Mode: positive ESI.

Scan(spectrum="F1", chargeState="1+", precMz=209.1162, Mz=[149.0601, 84.9599, 135.0443, 186.9657, 131.0494, 143.9967, 102.9701, 209.1166, 177.0547, 125.9863, 123.0440, 203.9384, 91.0545, 163.1123, 107.0857, 191.1066, 93.0698, 121.1010, 55.0185, 145.1007, 163.0756, 147.0440, 149.0960, 121.0648, 123.0805, 131.0856, 184.9694, 105.0701], intensity=[1000, 852, 781, 356, 306, 287, 188, 174, 142, 141, 126, 88, 81, 79, 76, 74, 73, 67, 64, 62, 62, 61, 59, 59, 56, 56, 53, 47], annotation=["C9H9O2+ (loss of C3H8O)", "", "C8H7O2+ (loss of C4H10O)", "", "C9H7O+ (loss of C3H10O2)", "", "", "precursor", "", "", "C7H7O2+ (loss of C5H10O)", "", "C7H7+ (loss of C5H10O3)", "C11H15O+ (loss of CH2O2)", "C8H11+ (loss of C4H6O3)", "C12H15O2+ (loss of H2O)", "C7H9+ (loss of C5H8O3)", "C9H13+ (loss of C3H4O3)", "C3H3O+ (loss of C9H14O2)", "C11H13+ (loss of CH2O2 + H2O)", "C10H11O2+ (loss of C2H6O)", "C9H7O2+ (loss of C3H10O)", "C10H13O+ (loss of C2H4O2)", "C8H9O+ (loss of C4H8O2)", "C8H11O+ (loss of C4H6O2)", "C10H11+ (loss of C2H6O3)", "", "C8H9+ (loss of C4H8O3)"])
Assignment: The ion is C12H17O3+. It comes off at 8.4 min.

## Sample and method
Species: Homo sapiens
Mass spectrometer: Q Exactive
Sample metadata: method: C18 positive ESI, Q Exactive; clinical group: healthy; material: urine; extract: methanol
Dataset: Amerindians UrbanizationGradient
Accession: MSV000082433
